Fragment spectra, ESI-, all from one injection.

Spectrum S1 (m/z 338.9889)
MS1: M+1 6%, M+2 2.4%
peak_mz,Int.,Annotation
74.1010,4,
78.9587,53,O3P-
90.0001,4,
96.9693,100,H2O4P-
102.9957,4,
149.9698,5,
149.9772,7,
149.9847,10,
149.9925,8,
150.0003,6,
241.0118,10,C6H10O8P-
329.9341,4,
338.9889,10,C6H13O12P2- (precursor)
-> C6H13O12P2-; most likely C6H14O12P2 as [M-H]-. No structure assigned. Retention time: 783 s. CE 35.
Ranked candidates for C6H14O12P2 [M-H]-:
  0.30 Fosfructose, O=P(O)(O)OCC1OC(O)(COP(=O)(O)O)C(O)C1O
  0.14 1,6-di-O-phosphono-fructose, O=C(COP(=O)(O)O)C(O)C(O)C(O)COP(=O)(O)O
  0.13 Fructose 2,6-bisphosphate, O=P(O)(O)OCC1OC(CO)(OP(=O)(O)O)C(O)C1O
  0.43 not listed

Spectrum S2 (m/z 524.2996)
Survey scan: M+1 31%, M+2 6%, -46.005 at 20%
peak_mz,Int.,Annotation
78.9587,34,O3P-
96.9694,2,
152.9955,100,C3H6O5P-
174.9555,7,
304.9137,2,
437.2668,17,C21H42O7P-
492.4512,2,
524.2982,6,C24H47NO9P- (precursor)
-> Ion formula C24H47NO9P-; adduct and structure open. Retention time: 728 s. CE 35.

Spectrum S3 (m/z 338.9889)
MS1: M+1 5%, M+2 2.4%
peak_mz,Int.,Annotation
78.9587,38,O3P-
96.9693,100,H2O4P-
138.9799,3,
158.9251,3,
176.9358,5,
241.0117,8,C6H10O8P-
338.9883,7,C6H13O12P2- (precursor)
-> C6H13O12P2-; most likely C6H14O12P2 as [M-H]-. No structure assigned. Likely class: Organooxygen compounds. Retention time: 837 s. CE 35.
Ranked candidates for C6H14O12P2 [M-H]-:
  0.30 Fosfructose, O=P(O)(O)OCC1OC(O)(COP(=O)(O)O)C(O)C1O
  0.14 1,6-di-O-phosphono-fructose, O=C(COP(=O)(O)O)C(O)C(O)C(O)COP(=O)(O)O
  0.13 Fructose 2,6-bisphosphate, O=P(O)(O)OCC1OC(CO)(OP(=O)(O)O)C(O)C1O
  0.43 not listed

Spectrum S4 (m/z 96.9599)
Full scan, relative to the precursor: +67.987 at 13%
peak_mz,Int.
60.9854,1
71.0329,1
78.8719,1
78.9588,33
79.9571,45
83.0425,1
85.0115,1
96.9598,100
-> Ion formula HO4S-; adduct and structure open. May be an in-source fragment. Retention time: 745 s. CE 35.

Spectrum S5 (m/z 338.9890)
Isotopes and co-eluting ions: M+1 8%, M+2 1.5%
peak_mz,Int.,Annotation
78.9587,55,O3P-
96.9693,100,H2O4P-
138.9799,3,
149.9040,3,
150.9796,3,
154.8747,3,
158.9251,7,
176.9359,5,
218.8678,3,
223.0010,3,
241.0117,9,C6H10O8P-
277.9913,3,
330.4081,3,
338.9886,7,C6H13O12P2- (precursor)
-> C6H13O12P2-; most likely C6H14O12P2 as [M-H]-. No structure assigned. Likely class: Organooxygen compounds. Retention time: 816 s. CE 35.
Ranked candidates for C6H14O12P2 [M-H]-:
  0.30 Fosfructose, O=P(O)(O)OCC1OC(O)(COP(=O)(O)O)C(O)C1O
  0.14 1,6-di-O-phosphono-fructose, O=C(COP(=O)(O)O)C(O)C(O)C(O)COP(=O)(O)O
  0.13 Fructose 2,6-bisphosphate, O=P(O)(O)OCC1OC(CO)(OP(=O)(O)O)C(O)C1O
  0.43 not listed

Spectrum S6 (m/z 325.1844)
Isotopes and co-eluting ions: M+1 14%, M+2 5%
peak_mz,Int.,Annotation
71.9356,2,
79.9569,3,
100.9333,4,
104.9283,2,
146.9608,3,
170.0037,2,
175.1151,2,C9H19OS-
183.0118,52,C8H7O3S-
184.0201,4,
189.9319,3,
197.0277,4,C9H9O3S-
279.8569,7,
325.1841,100,C18H29O3S- (precursor)
-> C18H29O3S-; most likely C18H30O3S as [M-H]-. No structure assigned. Retention time: 732 s. CE 35.
Ranked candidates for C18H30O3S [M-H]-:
  0.23 4-dodecan-2-ylbenzenesulfonic acid, CCCCCCCCCCC(C)c1ccc(S(=O)(=O)O)cc1
  0.10 4-dodecan-3-ylbenzenesulfonic acid, CCCCCCCCCC(CC)c1ccc(S(=O)(=O)O)cc1
  0.03 Dodecylbenzenesulfonic acid, CCCCCCCCCCCCc1ccc(S(=O)(=O)O)cc1
  0.64 not listed

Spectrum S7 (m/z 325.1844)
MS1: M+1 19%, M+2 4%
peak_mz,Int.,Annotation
79.9570,1,
104.9287,2,
119.0502,1,
144.9036,1,
145.9415,1,
146.9607,2,
170.0042,2,
174.9557,1,
183.0118,47,C8H7O3S-
184.0199,7,C8H8O3S-•
197.0274,2,C9H9O3S-
198.0362,1,
279.8566,1,
325.1841,100,C18H29O3S- (precursor)
-> C18H29O3S-; most likely C18H30O3S as [M-H]-. No structure assigned. Likely class: Benzene and substituted derivatives. Retention time: 725 s. CE 35.
Ranked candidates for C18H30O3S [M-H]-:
  0.23 4-dodecan-2-ylbenzenesulfonic acid, CCCCCCCCCCC(C)c1ccc(S(=O)(=O)O)cc1
  0.10 4-dodecan-3-ylbenzenesulfonic acid, CCCCCCCCCC(CC)c1ccc(S(=O)(=O)O)cc1
  0.03 Dodecylbenzenesulfonic acid, CCCCCCCCCCCCc1ccc(S(=O)(=O)O)cc1
  0.64 not listed

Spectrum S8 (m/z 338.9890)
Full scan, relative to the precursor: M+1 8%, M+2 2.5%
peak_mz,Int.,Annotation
78.9587,47,O3P-
96.8942,3,
96.9693,100,H2O4P-
158.9250,8,
191.1034,3,
215.9685,3,
241.0116,10,C6H10O8P-
264.0069,3,
338.9890,8,C6H13O12P2- (precursor)
-> C6H13O12P2-; most likely C6H14O12P2 as [M-H]-. No structure assigned. Retention time: 793 s. CE 35.
Ranked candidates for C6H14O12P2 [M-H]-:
  0.30 Fosfructose, O=P(O)(O)OCC1OC(O)(COP(=O)(O)O)C(O)C1O
  0.14 1,6-di-O-phosphono-fructose, O=C(COP(=O)(O)O)C(O)C(O)C(O)COP(=O)(O)O
  0.13 Fructose 2,6-bisphosphate, O=P(O)(O)OCC1OC(CO)(OP(=O)(O)O)C(O)C1O
  0.43 not listed

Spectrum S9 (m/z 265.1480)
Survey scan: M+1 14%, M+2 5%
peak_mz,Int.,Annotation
61.9880,17,
79.9571,30,
80.9650,3,
96.9598,100,HO4S-
100.9335,6,
106.9264,5,
112.9852,6,
123.0081,3,
152.0612,4,
178.9141,4,
193.2238,3,
219.8447,22,
265.1478,50,C12H25O4S- (precursor)
-> Ion formula C12H25O4S-; adduct and structure open. Likely class: Organic sulfuric acids and derivatives. Retention time: 731 s. CE 35.

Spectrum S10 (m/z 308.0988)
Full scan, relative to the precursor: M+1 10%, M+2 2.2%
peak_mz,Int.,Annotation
59.0137,4,C2H3O2-
87.0084,100,C3H3O3-
96.0070,4,
98.0608,16,C5H8NO-
100.0402,4,C4H6NO2-
161.8702,5,
170.0456,11,C7H8NO4-
-> Level 2: N-acetylneuraminate | C11H19NO9 | [M-H]- | CC(=O)NC1C(O)CC(O)(C(=O)O)OC1C(O)C(O)CO Alternative with the same formula: Aceneuramic acid (CC(=O)NC(C(O)CC(=O)C(=O)O)C(O)C(O)C(O)CO). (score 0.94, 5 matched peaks). Retention time: 829 s. CE 35.

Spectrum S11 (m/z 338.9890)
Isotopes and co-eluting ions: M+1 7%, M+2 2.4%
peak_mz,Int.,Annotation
62.0574,2,
78.9587,46,O3P-
96.9693,100,H2O4P-
112.9527,2,
128.8402,2,
143.0343,3,
149.1735,2,
158.9253,7,
176.9354,4,
241.0121,8,C6H10O8P-
292.7226,2,
338.9891,6,C6H13O12P2- (precursor)
-> C6H13O12P2-; most likely C6H14O12P2 as [M-H]-. No structure assigned. Likely class: Organooxygen compounds. Retention time: 821 s. CE 35.
Ranked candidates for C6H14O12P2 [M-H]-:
  0.30 Fosfructose, O=P(O)(O)OCC1OC(O)(COP(=O)(O)O)C(O)C1O
  0.14 1,6-di-O-phosphono-fructose, O=C(COP(=O)(O)O)C(O)C(O)C(O)COP(=O)(O)O
  0.13 Fructose 2,6-bisphosphate, O=P(O)(O)OCC1OC(CO)(OP(=O)(O)O)C(O)C1O
  0.43 not listed

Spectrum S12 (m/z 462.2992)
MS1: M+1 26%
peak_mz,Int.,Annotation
78.9587,100,O3P-
122.0009,6,C2H5NO3P-
140.0114,32,C2H7NO4P-
146.9601,4,
152.9957,4,
174.9558,23,
196.0378,46,C5H11NO5P-
232.0581,5,
242.9434,5,
265.2532,15,C18H33O-
291.2238,4,
305.0766,4,
307.7287,4,
462.2986,66,C23H45NO6P- (precursor)
-> C23H45NO6P-; most likely C23H46NO6P as [M-H]-. No structure assigned. Retention time: 726 s. CE 35.

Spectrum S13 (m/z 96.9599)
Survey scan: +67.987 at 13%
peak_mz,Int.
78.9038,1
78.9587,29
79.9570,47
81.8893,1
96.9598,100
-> Ion formula HO4S-; adduct and structure open. May be an in-source fragment. Retention time: 750 s. CE 35.

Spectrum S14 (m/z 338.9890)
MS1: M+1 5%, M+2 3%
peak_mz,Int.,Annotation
78.9588,44,O3P-
96.9693,100,H2O4P-
137.9407,2,
158.9255,6,
208.1501,2,
223.1476,2,
241.0117,8,C6H10O8P-
255.9299,2,
338.9893,7,C6H13O12P2- (precursor)
-> C6H13O12P2-; most likely C6H14O12P2 as [M-H]-. No structure assigned. Retention time: 827 s. CE 35.
Ranked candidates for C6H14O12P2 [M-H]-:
  0.30 Fosfructose, O=P(O)(O)OCC1OC(O)(COP(=O)(O)O)C(O)C1O
  0.14 1,6-di-O-phosphono-fructose, O=C(COP(=O)(O)O)C(O)C(O)C(O)COP(=O)(O)O
  0.13 Fructose 2,6-bisphosphate, O=P(O)(O)OCC1OC(CO)(OP(=O)(O)O)C(O)C1O
  0.43 not listed

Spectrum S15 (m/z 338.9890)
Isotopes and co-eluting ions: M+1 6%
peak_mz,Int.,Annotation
78.9588,48,O3P-
96.9693,100,H2O4P-
158.9252,6,
160.0587,3,
227.8899,3,
241.0120,7,C6H10O8P-
247.7457,3,
276.3174,3,
323.0575,3,
338.9877,5,C6H13O12P2- (precursor)
-> C6H13O12P2-; most likely C6H14O12P2 as [M-H]-. No structure assigned. Likely class: Organooxygen compounds. Retention time: 799 s. CE 35.
Ranked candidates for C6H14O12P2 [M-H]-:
  0.30 Fosfructose, O=P(O)(O)OCC1OC(O)(COP(=O)(O)O)C(O)C1O
  0.14 1,6-di-O-phosphono-fructose, O=C(COP(=O)(O)O)C(O)C(O)C(O)COP(=O)(O)O
  0.13 Fructose 2,6-bisphosphate, O=P(O)(O)OCC1OC(CO)(OP(=O)(O)O)C(O)C1O
  0.43 not listed

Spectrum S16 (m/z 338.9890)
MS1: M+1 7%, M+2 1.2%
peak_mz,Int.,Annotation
78.9587,51,O3P-
93.8595,2,
96.9693,100,H2O4P-
138.9798,4,
150.9794,2,
158.9248,5,
160.1430,2,
176.9357,3,
241.0116,10,C6H10O8P-
301.1237,2,
338.9887,6,C6H13O12P2- (precursor)
-> C6H13O12P2-; most likely C6H14O12P2 as [M-H]-. No structure assigned. Retention time: 832 s. CE 35.
Ranked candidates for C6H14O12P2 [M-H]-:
  0.30 Fosfructose, O=P(O)(O)OCC1OC(O)(COP(=O)(O)O)C(O)C1O
  0.14 1,6-di-O-phosphono-fructose, O=C(COP(=O)(O)O)C(O)C(O)C(O)COP(=O)(O)O
  0.13 Fructose 2,6-bisphosphate, O=P(O)(O)OCC1OC(CO)(OP(=O)(O)O)C(O)C1O
  0.43 not listed

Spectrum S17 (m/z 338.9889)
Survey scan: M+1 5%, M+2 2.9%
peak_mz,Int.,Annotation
71.0302,3,
73.9433,3,
78.9587,45,O3P-
85.9024,2,
96.9693,100,H2O4P-
116.8752,3,
158.9249,5,
160.1830,3,
176.9358,6,
196.1412,3,
241.0115,9,C6H10O8P-
250.3040,3,
324.2583,3,
338.9883,9,C6H13O12P2- (precursor)
-> C6H13O12P2-; most likely C6H14O12P2 as [M-H]-. No structure assigned. Likely class: Organooxygen compounds. Retention time: 811 s. CE 35.
Ranked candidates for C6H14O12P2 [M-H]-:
  0.30 Fosfructose, O=P(O)(O)OCC1OC(O)(COP(=O)(O)O)C(O)C1O
  0.14 1,6-di-O-phosphono-fructose, O=C(COP(=O)(O)O)C(O)C(O)C(O)COP(=O)(O)O
  0.13 Fructose 2,6-bisphosphate, O=P(O)(O)OCC1OC(CO)(OP(=O)(O)O)C(O)C1O
  0.43 not listed

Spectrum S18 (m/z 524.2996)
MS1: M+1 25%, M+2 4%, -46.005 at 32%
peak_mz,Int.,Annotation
78.9587,35,O3P-
96.9692,4,
152.9954,100,C3H6O5P-
171.0061,2,C3H8O6P-
174.9557,4,
437.2671,24,C21H42O7P-
524.3016,8,C24H47NO9P- (precursor)
-> [M-H]- of LPS 18:0, C24H48NO9P; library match, given at the level the spectrum supports. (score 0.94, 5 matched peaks). Retention time: 722 s. CE 35.

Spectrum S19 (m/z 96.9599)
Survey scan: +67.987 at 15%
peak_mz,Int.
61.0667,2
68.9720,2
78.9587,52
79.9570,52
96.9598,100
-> Ion formula HO4S-; adduct and structure open. May be an in-source fragment. Retention time: 735 s. CE 35.

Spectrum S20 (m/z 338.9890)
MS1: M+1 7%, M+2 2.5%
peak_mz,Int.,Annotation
78.9587,53,O3P-
92.9052,4,
95.1197,3,
96.9693,100,H2O4P-
138.9798,4,C2H4O5P-
158.9250,4,
238.1395,3,
241.0114,10,C6H10O8P-
272.7478,4,
338.9895,7,C6H13O12P2- (precursor)
-> C6H13O12P2-; most likely C6H14O12P2 as [M-H]-. No structure assigned. Likely class: Organooxygen compounds. Retention time: 788 s. CE 35.
Ranked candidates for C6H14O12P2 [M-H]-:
  0.30 Fosfructose, O=P(O)(O)OCC1OC(O)(COP(=O)(O)O)C(O)C1O
  0.14 1,6-di-O-phosphono-fructose, O=C(COP(=O)(O)O)C(O)C(O)C(O)COP(=O)(O)O
  0.13 Fructose 2,6-bisphosphate, O=P(O)(O)OCC1OC(CO)(OP(=O)(O)O)C(O)C1O
  0.43 not listed

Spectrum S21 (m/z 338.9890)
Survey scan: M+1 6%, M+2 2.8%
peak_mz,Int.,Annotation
78.9587,43,O3P-
96.9693,100,H2O4P-
149.9644,4,
149.9724,4,
149.9801,6,
149.9884,5,
149.9959,4,
150.0042,3,
150.0118,3,
150.9798,4,
158.9254,7,
241.0118,8,C6H10O8P-
276.7076,3,
338.9882,8,C6H13O12P2- (precursor)
-> C6H13O12P2-; most likely C6H14O12P2 as [M-H]-. No structure assigned. Likely class: Organooxygen compounds. Retention time: 804 s. CE 35.
Ranked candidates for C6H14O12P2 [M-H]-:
  0.30 Fosfructose, O=P(O)(O)OCC1OC(O)(COP(=O)(O)O)C(O)C1O
  0.14 1,6-di-O-phosphono-fructose, O=C(COP(=O)(O)O)C(O)C(O)C(O)COP(=O)(O)O
  0.13 Fructose 2,6-bisphosphate, O=P(O)(O)OCC1OC(CO)(OP(=O)(O)O)C(O)C1O
  0.43 not listed

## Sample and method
Species: Homo sapiens
Instrument: Thermo Fusion Tribrid Orbitrap
Preparation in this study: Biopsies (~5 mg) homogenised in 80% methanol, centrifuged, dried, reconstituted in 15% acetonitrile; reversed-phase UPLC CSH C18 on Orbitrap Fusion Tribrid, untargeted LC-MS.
Clinical group: ulcerative colitis
Material: colon biopsy
Treatment: before FMT-AID
Run details: sample source: Biopsy; factor: Pre-FMT
Project: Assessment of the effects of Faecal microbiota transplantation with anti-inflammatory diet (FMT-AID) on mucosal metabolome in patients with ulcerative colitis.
